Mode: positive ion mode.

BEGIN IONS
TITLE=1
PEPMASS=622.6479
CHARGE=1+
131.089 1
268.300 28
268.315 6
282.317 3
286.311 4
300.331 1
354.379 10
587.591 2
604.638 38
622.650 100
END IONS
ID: C41H84NO2+; most likely C41H83NO2 as [M+H]+. No structure assigned. Class: Fatty Acyls. Estimated probability 0.98. Retention time: 546 s.
Candidates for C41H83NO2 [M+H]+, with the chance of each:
  CCCCCCCCCCCCCCCCCCCCCCC(=O)NC(C)C(O)CCCCCCCCCCCCCCC (in silico), p=19%
  other, p=81%
Fragment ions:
  622.650: C41H84NO2+ precursor
  604.638: C41H82NO+
  286.311: C18H40NO+
  282.317: C19H40N+
  268.300: C18H38N+

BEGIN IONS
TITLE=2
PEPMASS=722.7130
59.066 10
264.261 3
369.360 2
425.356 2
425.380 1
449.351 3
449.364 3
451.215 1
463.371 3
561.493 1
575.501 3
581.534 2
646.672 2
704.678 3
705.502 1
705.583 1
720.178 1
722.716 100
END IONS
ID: Not annotated. Retention time: 546 s.

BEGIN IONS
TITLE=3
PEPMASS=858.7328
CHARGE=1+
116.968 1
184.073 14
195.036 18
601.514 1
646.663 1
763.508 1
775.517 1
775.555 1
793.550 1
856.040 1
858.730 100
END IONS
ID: [M+H]+ of PC O-42:1, C50H100NO7P (rule-based lipid annotation). Retention time: 547 s.
Fragment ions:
  858.730: C50H101NO7P+ precursor
  184.073: C5H15NO4P+

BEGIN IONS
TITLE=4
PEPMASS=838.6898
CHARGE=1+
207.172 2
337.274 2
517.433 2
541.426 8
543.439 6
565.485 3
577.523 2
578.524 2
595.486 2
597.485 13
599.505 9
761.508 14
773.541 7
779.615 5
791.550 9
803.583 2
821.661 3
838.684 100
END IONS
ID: [M+NH4]+ of TG 50:7, C53H88O6 (rule-based lipid annotation). Sum composition; the individual chains are not resolved. Retention time: 561 s.
Fragment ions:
  838.684: C53H92NO6+ precursor
  599.505: C39H67O4+
  577.523: C40H67NO+•
  565.485: C35H65O5+
  543.439: C35H59O4+
  541.426: C35H57O4+
  337.274: C21H37O3+

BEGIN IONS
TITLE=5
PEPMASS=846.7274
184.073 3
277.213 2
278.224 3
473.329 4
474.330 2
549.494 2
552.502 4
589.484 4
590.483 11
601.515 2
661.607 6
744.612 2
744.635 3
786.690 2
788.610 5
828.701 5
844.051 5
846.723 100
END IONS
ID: Unknown. Retention time: 564 s.

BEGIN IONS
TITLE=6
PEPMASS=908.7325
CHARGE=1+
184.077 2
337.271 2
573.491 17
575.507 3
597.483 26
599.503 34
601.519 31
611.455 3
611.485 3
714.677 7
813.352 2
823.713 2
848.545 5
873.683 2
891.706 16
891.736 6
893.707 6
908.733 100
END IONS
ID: Ion formula C57H98NO7+; adduct and structure open. Class: Glycerolipids. Estimated probability 0.98. Retention time: 564 s.
Fragment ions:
  908.733: C57H98NO7+ precursor
  893.707: C56H95NO7+•
  891.736: C57H97NO6+•
  891.706: C57H95O7+
  714.677: C47H88NO3+
  611.455: C38H61NO5+•
  601.519: C39H69O4+
  599.503: C39H67O4+

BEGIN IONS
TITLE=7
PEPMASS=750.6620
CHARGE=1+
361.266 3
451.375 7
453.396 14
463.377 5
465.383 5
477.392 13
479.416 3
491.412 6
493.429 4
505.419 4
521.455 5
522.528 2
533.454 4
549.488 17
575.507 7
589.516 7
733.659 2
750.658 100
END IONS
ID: Ion formula C46H88NO6+; adduct and structure open. Class: Glycerolipids. Estimated probability 0.99. Retention time: 567 s.
Fragment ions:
  750.658: C46H88NO6+ precursor
  733.659: C46H87NO5+•
  549.488: C35H65O4+
  522.528: C34H68NO2+
  521.455: C33H61O4+
  491.412: C31H55O4+
  465.383: C28H51NO4+•
  463.377: C29H51O4+
  453.396: C28H53O4+

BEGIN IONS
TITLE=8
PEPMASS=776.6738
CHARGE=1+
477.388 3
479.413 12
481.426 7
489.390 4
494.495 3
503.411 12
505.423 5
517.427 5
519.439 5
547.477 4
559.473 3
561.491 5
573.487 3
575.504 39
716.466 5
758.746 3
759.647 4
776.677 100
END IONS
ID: [M+NH4]+ of TG 45:3, C48H86O6 (rule-based lipid annotation). Sum composition; the individual chains are not resolved. Retention time: 571 s.
Fragment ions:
  776.677: C48H90NO6+ precursor
  575.504: C37H67O4+
  573.487: C37H65O4+
  561.491: C36H65O4+
  559.473: C36H63O4+
  517.427: C33H57O4+
  503.411: C32H55O4+
  494.495: C32H64NO2+
  481.426: C30H57O4+

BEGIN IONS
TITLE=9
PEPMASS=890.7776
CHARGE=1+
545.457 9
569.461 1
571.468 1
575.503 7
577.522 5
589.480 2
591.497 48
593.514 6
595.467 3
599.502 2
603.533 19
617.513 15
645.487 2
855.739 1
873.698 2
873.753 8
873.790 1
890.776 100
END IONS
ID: Level 3: C55H100O7 | [M+NH4]+ | TG 52:3;O or isomer. Sum composition; the individual chains are not resolved. Class: triacylglycerol. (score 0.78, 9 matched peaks). Retention time: 577 s.
Fragment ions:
  890.776: C55H104NO7+ precursor
  617.513: C39H69O5+
  603.533: C39H71O4+
  593.514: C37H69O5+
  591.497: C37H67O5+

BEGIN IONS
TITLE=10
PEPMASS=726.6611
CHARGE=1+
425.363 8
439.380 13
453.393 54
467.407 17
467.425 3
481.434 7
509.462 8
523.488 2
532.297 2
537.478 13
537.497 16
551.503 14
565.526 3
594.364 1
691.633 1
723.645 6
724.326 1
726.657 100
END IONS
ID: Level 4: C44H88NO6+. Retention time: 578 s.
Fragment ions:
  726.657: C44H88NO6+ precursor
  551.503: C35H67O4+
  453.393: C28H53O4+
  439.380: C27H51O4+
  425.363: C26H49O4+

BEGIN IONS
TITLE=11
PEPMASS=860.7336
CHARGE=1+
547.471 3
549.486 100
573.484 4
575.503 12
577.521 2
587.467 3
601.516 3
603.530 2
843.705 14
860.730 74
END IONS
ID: C53H98NO7+; most likely C53H94O7 as [M+NH4]+. No structure assigned. Estimated probability 0.95. Retention time: 579 s.
Fragment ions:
  860.730: C53H98NO7+ precursor
  843.705: C53H95O7+
  575.503: C37H67O4+
  549.486: C35H65O4+

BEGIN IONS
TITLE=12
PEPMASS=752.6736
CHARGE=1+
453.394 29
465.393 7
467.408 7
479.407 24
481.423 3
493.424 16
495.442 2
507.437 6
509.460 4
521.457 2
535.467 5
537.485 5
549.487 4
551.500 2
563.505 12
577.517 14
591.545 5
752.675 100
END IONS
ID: triacylglycerol; TG 43:1; C46H86O6; [M+NH4]+. Only the total of carbons and double bonds is known. Retention time: 581 s.
Fragment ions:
  752.675: C46H90NO6+ precursor
  563.505: C36H67O4+
  549.487: C35H65O4+
  521.457: C33H61O4+
  495.442: C31H59O4+
  493.424: C31H57O4+
  467.408: C29H55O4+
  465.393: C29H53O4+
  453.394: C28H53O4+

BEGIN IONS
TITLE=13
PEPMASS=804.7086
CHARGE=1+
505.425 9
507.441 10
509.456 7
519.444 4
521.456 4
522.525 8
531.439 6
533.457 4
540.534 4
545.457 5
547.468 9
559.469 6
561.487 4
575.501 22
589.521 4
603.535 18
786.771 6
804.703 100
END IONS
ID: Precursor ion composition C50H94NO6+; no structure assigned. Retention time: 589 s.
Fragment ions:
  804.703: C50H94NO6+ precursor
  603.535: C39H71O4+
  589.521: C38H69O4+
  575.501: C37H67O4+
  561.487: C36H65O4+
  545.457: C35H61O4+
  540.534: C34H70NO3+
  533.457: C34H61O4+
  522.525: C34H68NO2+
  521.456: C33H61O4+
  509.456: C32H61O4+
  507.441: C32H59O4+
  505.425: C32H57O4+

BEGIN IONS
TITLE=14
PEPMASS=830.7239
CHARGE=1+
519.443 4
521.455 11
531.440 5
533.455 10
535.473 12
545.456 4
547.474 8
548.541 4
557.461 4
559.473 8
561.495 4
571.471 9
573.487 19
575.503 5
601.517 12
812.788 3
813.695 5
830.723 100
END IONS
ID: [M+NH4]+ of TG 49:4, C52H92O6 (rule-based lipid annotation). Only the total of carbons and double bonds is known. Retention time: 591 s.
Fragment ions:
  830.723: C52H96NO6+ precursor
  813.695: C52H93O6+
  601.517: C39H69O4+
  575.503: C37H67O4+
  573.487: C37H65O4+
  571.471: C37H63O4+
  559.473: C36H63O4+
  548.541: C36H70NO2+
  547.474: C35H63O4+
  545.456: C35H61O4+
  535.473: C34H63O4+
  533.455: C34H61O4+
  531.440: C34H59O4+
  521.455: C33H61O4+
  519.443: C33H59O4+

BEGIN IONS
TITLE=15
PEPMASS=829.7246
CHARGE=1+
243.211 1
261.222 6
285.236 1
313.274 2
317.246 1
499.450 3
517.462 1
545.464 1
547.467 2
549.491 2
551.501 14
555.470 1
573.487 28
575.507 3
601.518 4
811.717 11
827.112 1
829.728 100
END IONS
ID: C53H97O6+; most likely C53H96O6 as [M+H]+. No structure assigned. Class: Glycerolipids. Estimated probability 0.99. Retention time: 611 s.
Fragment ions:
  829.728: C53H97O6+ precursor
  811.717: C53H95O5+
  601.518: C39H69O4+
  575.507: C37H67O4+
  573.487: C37H65O4+
  549.491: C35H65O4+
  517.462: C34H61O3+
  499.450: C34H59O2+
  313.274: C19H37O3+
  261.222: C18H29O+

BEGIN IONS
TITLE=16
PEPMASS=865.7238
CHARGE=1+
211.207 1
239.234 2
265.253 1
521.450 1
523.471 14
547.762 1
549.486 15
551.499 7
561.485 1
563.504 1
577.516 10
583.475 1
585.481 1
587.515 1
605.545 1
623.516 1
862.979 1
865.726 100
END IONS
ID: Best ion formula, uncertain: C54H98NaO6+. Retention time: 619 s.
Fragment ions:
  865.726: C54H98NaO6+ precursor
  583.475: C38H63O4+
  577.516: C35H70NaO4+
  551.499: C33H68NaO4+
  265.253: C18H33O+

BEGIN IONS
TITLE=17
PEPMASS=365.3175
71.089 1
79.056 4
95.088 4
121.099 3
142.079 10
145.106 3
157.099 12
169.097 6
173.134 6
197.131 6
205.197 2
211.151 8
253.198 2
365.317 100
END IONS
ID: Unassigned. Retention time: 621 s.

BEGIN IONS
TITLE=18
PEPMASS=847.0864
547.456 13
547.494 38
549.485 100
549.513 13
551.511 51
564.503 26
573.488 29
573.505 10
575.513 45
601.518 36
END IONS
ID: No confident match or formula. Retention time: 624 s.

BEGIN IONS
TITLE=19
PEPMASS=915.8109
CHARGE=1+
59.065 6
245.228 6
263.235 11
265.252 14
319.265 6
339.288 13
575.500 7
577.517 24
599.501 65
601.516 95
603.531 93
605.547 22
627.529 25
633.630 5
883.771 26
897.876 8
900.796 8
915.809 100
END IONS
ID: Ion formula C57H107N2O6+; adduct and structure open. Another ion of the same compound would help confirm this. Estimated probability 0.90. Retention time: 627 s.
Fragment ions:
  915.809: C57H107N2O6+ precursor
  633.630: C41H81N2O2+
  627.529: C36H71N2O6+
  605.547: C34H73N2O6+
  603.531: C34H71N2O6+
  601.516: C34H69N2O6+
  599.501: C34H67N2O6+
  577.517: C32H69N2O6+
  575.500: C32H67N2O6+
  339.288: C21H39O3+
  319.265: C21H35O2+
  265.252: C18H33O+
  245.228: C18H29+

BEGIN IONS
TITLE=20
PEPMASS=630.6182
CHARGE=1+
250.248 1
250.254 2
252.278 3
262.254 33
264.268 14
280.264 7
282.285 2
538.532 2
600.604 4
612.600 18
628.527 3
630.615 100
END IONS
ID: Lipid: Cer 42:2;O2 (C42H81NO3, [M+H-H2O]+). Retention time: 631 s.
Fragment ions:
  630.615: C42H80NO2+ precursor
  280.264: C18H34NO+
  264.268: C18H34N+
  262.254: C18H32N+
  250.254: C17H32N+

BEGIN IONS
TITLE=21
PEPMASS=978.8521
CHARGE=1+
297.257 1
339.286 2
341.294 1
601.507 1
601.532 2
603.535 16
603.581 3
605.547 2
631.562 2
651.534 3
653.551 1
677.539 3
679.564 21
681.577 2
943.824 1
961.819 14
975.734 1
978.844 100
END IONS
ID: Level 3: TG 60:7 | C63H108O6 | [M+NH4]+. Retention time: 635 s.
Fragment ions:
  978.844: C63H112NO6+ precursor
  961.819: C63H109O6+
  679.564: C45H75O4+
  677.539: C44H71NO4+•
  653.551: C43H73O4+
  651.534: C43H71O4+
  603.535: C39H71O4+
  601.532: C43H69O+
  297.257: C22H33+

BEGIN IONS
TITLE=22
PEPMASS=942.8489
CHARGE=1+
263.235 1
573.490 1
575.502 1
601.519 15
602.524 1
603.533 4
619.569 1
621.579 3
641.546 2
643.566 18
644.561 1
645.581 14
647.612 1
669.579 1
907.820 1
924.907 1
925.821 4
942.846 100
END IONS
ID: triacylglycerol; TG 57:4; C60H108O6; [M+NH4]+. Retention time: 653 s.
Fragment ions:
  942.846: C60H112NO6+ precursor
  925.821: C60H109O6+
  645.581: C42H77O4+
  644.561: C41H74NO4+
  643.566: C42H75O4+
  603.533: C39H71O4+
  601.519: C39H69O4+

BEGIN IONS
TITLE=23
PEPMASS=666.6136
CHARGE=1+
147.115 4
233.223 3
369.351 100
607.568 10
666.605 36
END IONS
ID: Fragments are those of a cholesteryl ester. Mass fits CE 18:2, C45H76O2, as [M+NH4]+. The chain is known only by its carbons and double bonds. Retention time: 661 s.
Fragment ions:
  607.568: C42H73NO+•
  369.351: C27H45+

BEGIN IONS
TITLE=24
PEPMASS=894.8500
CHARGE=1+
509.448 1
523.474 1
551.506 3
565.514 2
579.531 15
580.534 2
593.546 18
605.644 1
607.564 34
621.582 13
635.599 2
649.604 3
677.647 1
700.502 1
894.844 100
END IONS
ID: Level 3: TG 53:0 | C56H108O6 | [M+NH4]+. Sum composition; the individual chains are not resolved. Retention time: 669 s.
Fragment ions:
  894.844: C56H112NO6+ precursor
  635.599: C41H79O4+
  621.582: C40H77O4+
  607.564: C39H75O4+
  551.506: C35H67O4+

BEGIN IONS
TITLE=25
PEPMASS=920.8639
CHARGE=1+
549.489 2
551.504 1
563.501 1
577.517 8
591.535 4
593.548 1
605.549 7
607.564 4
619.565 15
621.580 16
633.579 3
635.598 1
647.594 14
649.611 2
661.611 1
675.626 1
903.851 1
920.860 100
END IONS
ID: [M+NH4]+ of TG 55:1, C58H110O6 (rule-based lipid annotation). Only the total of carbons and double bonds is known. Retention time: 670 s.
Fragment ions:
  920.860: C58H114NO6+ precursor
  661.611: C43H81O4+
  649.611: C42H81O4+
  635.598: C41H79O4+
  621.580: C40H77O4+
  619.565: C40H75O4+
  607.564: C39H75O4+
  605.549: C39H73O4+
  591.535: C38H71O4+
  577.517: C37H69O4+
  563.501: C36H67O4+
  551.504: C35H67O4+
  549.489: C35H65O4+

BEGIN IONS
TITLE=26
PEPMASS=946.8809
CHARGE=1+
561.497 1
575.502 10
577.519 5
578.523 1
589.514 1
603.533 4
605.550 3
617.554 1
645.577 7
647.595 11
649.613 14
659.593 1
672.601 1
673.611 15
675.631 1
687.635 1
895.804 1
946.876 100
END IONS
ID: [M+NH4]+ of TG 57:2, C60H112O6 (rule-based lipid annotation). Retention time: 673 s.
Fragment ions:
  946.876: C60H116NO6+ precursor
  675.631: C44H83O4+
  673.611: C44H81O4+
  649.613: C42H81O4+
  647.595: C42H79O4+
  617.554: C40H73O4+
  605.550: C39H73O4+
  603.533: C39H71O4+
  577.519: C37H69O4+
  575.502: C37H67O4+

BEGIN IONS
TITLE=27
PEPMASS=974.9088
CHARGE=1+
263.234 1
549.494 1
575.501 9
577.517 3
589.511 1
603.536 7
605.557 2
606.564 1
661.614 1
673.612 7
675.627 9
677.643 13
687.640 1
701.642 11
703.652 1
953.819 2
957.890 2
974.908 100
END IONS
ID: Lipid: TG 59:2 (C62H116O6, [M+NH4]+). Retention time: 688 s.
Fragment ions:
  974.908: C62H120NO6+ precursor
  957.890: C62H117O6+
  701.642: C46H85O4+
  677.643: C44H85O4+
  675.627: C44H83O4+
  673.612: C44H81O4+
  661.614: C43H81O4+
  603.536: C39H71O4+
  577.517: C37H69O4+
  575.501: C37H67O4+

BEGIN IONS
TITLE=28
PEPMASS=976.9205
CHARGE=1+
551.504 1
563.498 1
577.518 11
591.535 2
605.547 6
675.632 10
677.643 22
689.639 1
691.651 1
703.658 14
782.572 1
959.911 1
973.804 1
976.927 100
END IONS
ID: [M+NH4]+ of TG 59:1, C62H118O6 (rule-based lipid annotation). Retention time: 702 s.
Fragment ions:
  976.927: C62H122NO6+ precursor
  703.658: C46H87O4+
  677.643: C44H85O4+
  675.632: C44H83O4+
  591.535: C38H71O4+
  577.518: C37H69O4+

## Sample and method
Source: Homo sapiens
Material: plasma
Method: QTOF positive mode
Title: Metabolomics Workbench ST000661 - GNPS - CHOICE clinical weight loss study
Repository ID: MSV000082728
